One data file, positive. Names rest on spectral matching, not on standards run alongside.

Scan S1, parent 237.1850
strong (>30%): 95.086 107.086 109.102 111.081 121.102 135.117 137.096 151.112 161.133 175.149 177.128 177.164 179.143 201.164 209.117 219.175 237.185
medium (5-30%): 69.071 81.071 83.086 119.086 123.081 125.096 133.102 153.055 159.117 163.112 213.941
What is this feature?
Ion formula C15H25O2+; adduct and structure open. Likely class: Prenol lipids. Elutes at 240 s.

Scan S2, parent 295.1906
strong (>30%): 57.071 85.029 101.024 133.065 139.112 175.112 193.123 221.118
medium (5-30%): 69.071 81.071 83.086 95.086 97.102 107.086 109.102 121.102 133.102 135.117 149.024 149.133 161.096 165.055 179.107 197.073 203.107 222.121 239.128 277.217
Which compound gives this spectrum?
Peaks explained: 221.118 C13H17O3+, 193.123 C12H17O2+, 85.029 C4H5O2+. Ion formula C17H27O4+; adduct and structure open. Elutes at 246 s.

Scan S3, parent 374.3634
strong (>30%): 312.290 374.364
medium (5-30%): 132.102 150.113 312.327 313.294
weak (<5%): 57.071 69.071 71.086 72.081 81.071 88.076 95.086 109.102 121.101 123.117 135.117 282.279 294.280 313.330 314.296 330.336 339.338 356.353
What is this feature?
Fragment formulas: 312.327 C20H42NO+, 312.290 C19H38NO2+, 150.113 C6H16NO3+. Ion formula C22H48NO3+; adduct and structure open. Elutes at 253 s.

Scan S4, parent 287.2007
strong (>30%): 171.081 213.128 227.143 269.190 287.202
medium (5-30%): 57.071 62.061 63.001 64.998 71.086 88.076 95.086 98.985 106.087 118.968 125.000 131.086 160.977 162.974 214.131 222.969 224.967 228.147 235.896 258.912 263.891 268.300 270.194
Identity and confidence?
Peaks explained: 227.143 C16H19O+, 213.128 C15H17O+. Ion formula C19H27O2+; adduct and structure open. Elutes at 255 s.

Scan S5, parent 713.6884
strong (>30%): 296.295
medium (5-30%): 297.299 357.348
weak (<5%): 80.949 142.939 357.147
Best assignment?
Unknown. Elutes at 257 s.

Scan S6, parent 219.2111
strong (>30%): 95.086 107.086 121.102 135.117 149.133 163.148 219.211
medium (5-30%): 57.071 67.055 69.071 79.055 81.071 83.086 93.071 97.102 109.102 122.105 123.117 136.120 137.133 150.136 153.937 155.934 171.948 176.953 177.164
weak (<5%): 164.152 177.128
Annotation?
Fragments: 163.148 C12H19+, 149.133 C11H17+, 135.117 C10H15+, 121.102 C9H13+, 107.086 C8H11+, 95.086 C7H11+. Ion formula C16H27+; adduct and structure open. Elutes at 258 s.

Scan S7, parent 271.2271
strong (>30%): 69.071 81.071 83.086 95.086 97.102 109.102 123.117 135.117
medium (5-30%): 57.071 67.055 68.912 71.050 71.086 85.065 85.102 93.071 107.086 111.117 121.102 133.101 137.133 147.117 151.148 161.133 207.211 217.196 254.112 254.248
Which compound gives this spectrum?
Ion C16H31O3+, likely [M+H]+ of C16H30O3; structure open. Likely class: Fatty Acyls. Elutes at 263 s.

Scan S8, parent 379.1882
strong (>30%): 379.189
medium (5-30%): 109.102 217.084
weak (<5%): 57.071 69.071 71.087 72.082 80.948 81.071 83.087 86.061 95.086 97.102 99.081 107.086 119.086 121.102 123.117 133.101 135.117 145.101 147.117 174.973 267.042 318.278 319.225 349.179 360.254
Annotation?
Fragment formulas: 217.084 C11H14NaO3+, 135.117 C10H15+, 123.117 C9H15+, 121.102 C9H13+, 109.102 C8H13+, 95.086 C7H11+. Ion C22H28NaO4+, likely [M+Na]+ of C22H28O4; structure open. Elutes at 263 s.

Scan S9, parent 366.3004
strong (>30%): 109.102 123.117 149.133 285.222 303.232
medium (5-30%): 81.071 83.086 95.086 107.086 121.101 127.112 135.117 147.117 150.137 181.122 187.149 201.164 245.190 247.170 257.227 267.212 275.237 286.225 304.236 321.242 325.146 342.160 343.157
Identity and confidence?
Main product ions: 303.232 C20H31O2+, 285.222 C20H29O+, 257.227 C19H29+, 149.133 C11H17+, 123.117 C9H15+, 109.102 C8H13+. Ion C22H40NO3+, likely [M+NH4]+ of C22H36O3; structure open. Likely class: Prenol lipids. Elutes at 266 s.

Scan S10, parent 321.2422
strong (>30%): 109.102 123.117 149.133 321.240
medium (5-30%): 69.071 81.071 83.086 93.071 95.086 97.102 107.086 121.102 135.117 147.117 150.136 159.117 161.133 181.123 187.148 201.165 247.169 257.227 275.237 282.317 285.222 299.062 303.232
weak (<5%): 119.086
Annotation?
Main product ions: 303.232 C20H31O2+, 149.133 C11H17+, 123.117 C9H15+, 109.102 C8H13+. Ion formula C20H33O3+; adduct and structure open. Likely class: Prenol lipids. Elutes at 266 s.

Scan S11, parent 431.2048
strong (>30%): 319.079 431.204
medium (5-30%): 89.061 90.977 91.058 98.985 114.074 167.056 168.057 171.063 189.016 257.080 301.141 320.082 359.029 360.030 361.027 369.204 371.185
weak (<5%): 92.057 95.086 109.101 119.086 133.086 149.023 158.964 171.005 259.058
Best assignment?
Assigned ions: 319.079 C14H16NaO7+, 171.063 C6H12NaO4+. Ion C22H32NaO7+, likely [M+Na]+ of C22H32O7; structure open. Elutes at 268 s.

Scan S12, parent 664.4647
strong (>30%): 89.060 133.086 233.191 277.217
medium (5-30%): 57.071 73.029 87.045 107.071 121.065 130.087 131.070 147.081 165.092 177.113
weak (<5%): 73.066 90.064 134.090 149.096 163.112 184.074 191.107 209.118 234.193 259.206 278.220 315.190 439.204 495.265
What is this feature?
Fragments: 133.086 C6H13O3+, 89.060 C4H9O2+. Ion formula C34H66NO11+; adduct and structure open. Elutes at 274 s.

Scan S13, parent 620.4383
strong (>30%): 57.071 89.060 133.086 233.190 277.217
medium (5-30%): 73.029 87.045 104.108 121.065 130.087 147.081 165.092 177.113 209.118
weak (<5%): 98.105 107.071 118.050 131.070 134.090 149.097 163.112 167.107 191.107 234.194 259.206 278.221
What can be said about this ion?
Main product ions: 277.217 C18H29O2+, 233.190 C16H25O+, 133.086 C6H13O3+, 89.060 C4H9O2+. Ion formula C32H62NO10+; adduct and structure open. Elutes at 275 s.

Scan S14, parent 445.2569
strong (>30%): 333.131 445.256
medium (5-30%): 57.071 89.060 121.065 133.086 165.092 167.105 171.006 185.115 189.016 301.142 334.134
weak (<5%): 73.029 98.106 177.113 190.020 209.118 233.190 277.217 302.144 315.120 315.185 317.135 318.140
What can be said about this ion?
Assigned ions: 333.131 C16H22NaO6+, 189.016 C8H6NaO4+, 185.115 C8H18NaO3+. Ion C24H38NaO6+, likely [M+Na]+ of C24H38O6; structure open. Elutes at 276 s.

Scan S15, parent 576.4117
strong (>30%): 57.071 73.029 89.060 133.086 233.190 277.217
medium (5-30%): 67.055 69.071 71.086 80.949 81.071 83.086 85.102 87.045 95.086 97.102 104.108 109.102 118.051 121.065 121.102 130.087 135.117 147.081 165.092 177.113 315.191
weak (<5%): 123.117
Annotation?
Fragments: 133.086 C6H13O3+, 89.060 C4H9O2+, 57.071 C4H9+. Ion formula C30H58NO9+; adduct and structure open. Elutes at 277 s.

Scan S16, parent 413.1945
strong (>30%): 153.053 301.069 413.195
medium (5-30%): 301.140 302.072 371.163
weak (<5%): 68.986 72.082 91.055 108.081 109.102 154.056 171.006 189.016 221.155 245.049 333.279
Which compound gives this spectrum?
Main product ions: 301.069 C14H14NaO6+, 153.053 C6H10NaO3+. Ion C22H30NaO6+, likely [M+Na]+ of C22H30O6; structure open. Likely class: Benzene and substituted derivatives. Elutes at 279 s.

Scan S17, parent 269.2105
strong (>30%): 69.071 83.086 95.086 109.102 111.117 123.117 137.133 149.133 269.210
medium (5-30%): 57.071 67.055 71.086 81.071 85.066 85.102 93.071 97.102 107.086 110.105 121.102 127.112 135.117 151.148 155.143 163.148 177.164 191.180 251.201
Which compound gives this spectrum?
Fragment formulas: 123.117 C9H15+, 109.102 C8H13+. Ion formula C16H29O3+; adduct and structure open. Elutes at 280 s.

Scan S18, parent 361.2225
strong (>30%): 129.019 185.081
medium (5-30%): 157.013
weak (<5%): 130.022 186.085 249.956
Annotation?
Assigned ions: 185.081 C9H13O4+, 157.013 C6H5O5+, 129.019 C5H5O4+. [M+H]+ of Tributyl citrate (C18H32O7); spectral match. CCCCOC(=O)CC(O)(CC(=O)OCCCC)C(=O)OCCCC. Class: Carboxylic acids and derivatives. Elutes at 283 s.

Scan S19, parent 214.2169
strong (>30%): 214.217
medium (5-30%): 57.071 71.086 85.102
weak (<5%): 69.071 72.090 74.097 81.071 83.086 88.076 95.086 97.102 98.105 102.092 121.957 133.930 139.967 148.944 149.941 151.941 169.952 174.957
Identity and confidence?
Ion C13H28NO+, likely [M+H]+ of C13H27NO; structure open. Elutes at 287 s.

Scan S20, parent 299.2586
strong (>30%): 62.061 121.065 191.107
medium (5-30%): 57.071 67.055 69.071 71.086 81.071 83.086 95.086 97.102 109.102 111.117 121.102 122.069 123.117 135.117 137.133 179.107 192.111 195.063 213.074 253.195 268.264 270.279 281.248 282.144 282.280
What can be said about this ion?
Fragments: 121.065 C8H9O+, 95.086 C7H11+. Ion formula C18H35O3+; adduct and structure open. Elutes at 288 s.
Structure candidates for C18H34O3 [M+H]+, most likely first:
FA 18:1+1O, CCCCCCCCC1OC1CCCCCCCC(=O)O, p=0.24
none of these, p=0.76

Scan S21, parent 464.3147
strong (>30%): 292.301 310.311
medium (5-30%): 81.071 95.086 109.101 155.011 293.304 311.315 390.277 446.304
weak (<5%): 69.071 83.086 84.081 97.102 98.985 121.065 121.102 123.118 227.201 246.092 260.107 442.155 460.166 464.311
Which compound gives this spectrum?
Peaks explained: 310.311 C20H40NO+, 292.301 C20H38N+. [M+H]+ of C23H46NO6P. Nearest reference: LPE O-18:2; the fit is partial. Compound class: ether lysophosphatidylethanolamine. Elutes at 289 s.

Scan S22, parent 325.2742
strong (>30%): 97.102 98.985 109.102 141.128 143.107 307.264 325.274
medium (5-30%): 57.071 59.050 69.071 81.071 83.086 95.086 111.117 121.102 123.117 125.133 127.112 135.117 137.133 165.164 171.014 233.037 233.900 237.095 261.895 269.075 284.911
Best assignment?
Assigned ions: 143.107 C8H15O2+, 141.128 C9H17O+, 109.102 C8H13+, 97.102 C7H13+. Ion formula C20H37O3+; adduct and structure open. Elutes at 290 s.

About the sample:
Source: Mus musculus
Mass spectrometer: Q Exactive Plus
Sample: strain: Neuro-2a; treatment: imidacloprid; material: cells
Dataset: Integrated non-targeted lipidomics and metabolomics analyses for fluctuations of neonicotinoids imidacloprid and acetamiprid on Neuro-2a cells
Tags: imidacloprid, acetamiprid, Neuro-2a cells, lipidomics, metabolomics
